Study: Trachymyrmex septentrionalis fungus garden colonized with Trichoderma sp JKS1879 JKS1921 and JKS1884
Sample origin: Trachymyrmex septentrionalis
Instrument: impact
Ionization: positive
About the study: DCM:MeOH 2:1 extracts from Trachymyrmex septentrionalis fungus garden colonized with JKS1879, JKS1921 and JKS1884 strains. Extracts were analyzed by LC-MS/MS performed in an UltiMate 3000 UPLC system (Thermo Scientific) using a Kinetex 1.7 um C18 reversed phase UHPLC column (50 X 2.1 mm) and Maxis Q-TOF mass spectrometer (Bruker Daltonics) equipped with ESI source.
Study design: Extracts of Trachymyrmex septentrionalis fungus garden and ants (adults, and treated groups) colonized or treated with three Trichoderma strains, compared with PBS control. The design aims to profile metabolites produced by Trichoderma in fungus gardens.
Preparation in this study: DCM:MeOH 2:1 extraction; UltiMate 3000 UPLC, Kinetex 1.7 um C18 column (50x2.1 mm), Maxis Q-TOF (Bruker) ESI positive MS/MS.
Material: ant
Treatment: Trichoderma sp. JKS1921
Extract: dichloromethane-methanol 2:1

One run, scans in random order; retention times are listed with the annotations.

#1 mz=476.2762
335.257,100 <C21H35O3+>
336.261,18
109.104,14
95.091,12
121.106,12
304.262,9
135.120,8
107.090,7
123.117,6 <C9H15+>
105.078,6
147.115,5
173.131,5
133.106,5
136.127,4
216.053,3
201.162,3
337.258,3
Interpretation: Fragments are those of a lysophosphatidylethanolamine. Mass fits LPE 18:3, C23H42NO7P, as [M+H]+. Retention 5.4 min.

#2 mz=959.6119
339.289,100 <C21H39O3+>
480.307,79
462.297,20
340.293,20
481.310,20
216.065,8
419.256,8
463.301,6
308.295,5 <C20H38NO+>
482.312,3
Interpretation: The ion is C46H93N2O14P2+. Class: Glycerophospholipids. Estimated probability 0.97. Retention 6.1 min.

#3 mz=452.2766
311.257,100 <C19H35O3+>
312.257,28 <C18H34NO3+>
135.117,15 <C10H15+>
280.268,13
237.220,13
107.089,11
219.213,11 <C16H27+>
303.154,7
411.206,7
133.113,6
163.156,6
123.118,6 <C9H15+>
121.094,6
246.138,6
149.134,6 <C11H17+>
109.106,6
274.210,5
97.112,5
394.190,5
256.983,5
290.023,5
297.133,5
Interpretation: Level 3: LPE 16:1 | C21H42NO7P | [M+H]+. Retention 5.5 min.

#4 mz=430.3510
430.352,100 <C24H48NO5+ (precursor)>
353.270,43 <C21H37O4+ (C3H11NO lost)>
251.240,23 <C17H31O+>
144.105,13
354.269,10
233.230,8
135.120,6
269.181,5
149.133,5 <C11H17+>
283.190,4
311.224,4
153.130,3
109.106,3
195.176,3 <C13H23O+>
355.263,3
137.138,3
113.097,3 <C7H13O+>
255.161,3
252.242,2
171.067,2 <C8H11O4+>
112.126,2
163.150,2 <C12H19+>
Interpretation: The ion is C24H48NO5+. Class: Fatty Acyls. Estimated probability 0.93. Retention 5.1 min.

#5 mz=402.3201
402.321,100 <C22H44NO5+ (precursor)>
325.237,58 <C19H33O4+ (C3H11NO lost)>
223.206,34 <C15H27O+>
144.105,31
205.197,15 <C15H25+>
326.244,10
153.130,7
206.203,7
224.206,6
139.113,5 <C9H15O+>
97.106,5
167.138,5
112.128,4
163.150,4
283.190,4
269.169,4
111.085,4
145.105,3
125.137,3
145.054,3
233.076,3
240.156,3
Interpretation: The ion is C22H44NO5+. Estimated probability 0.94. Retention 4.6 min.

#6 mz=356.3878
338.378,100 <C23H48N+ (H2O lost)>
339.381,19
356.389,14 <C23H50NO+ (precursor)>
100.117,5
354.411,4
Interpretation: Ion C23H50NO+, likely [M+H]+ of C23H49NO; structure open. Estimated probability 0.93. Retention 7.1 min.

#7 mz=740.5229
599.502,100
600.505,49
263.238,22 <C18H31O+>
601.508,16
306.279,12 <C20H36NO+>
337.272,9
95.090,8
109.106,7
123.122,7
245.226,5 <C18H29+>
175.151,5
264.240,4
107.091,4
149.132,3
Interpretation: PE 36:4, C41H74NO8P, [M+H]+; phosphatidylethanolamine by its class-specific fragments. Only the total of carbons and double bonds is known. Retention 12.2 min.
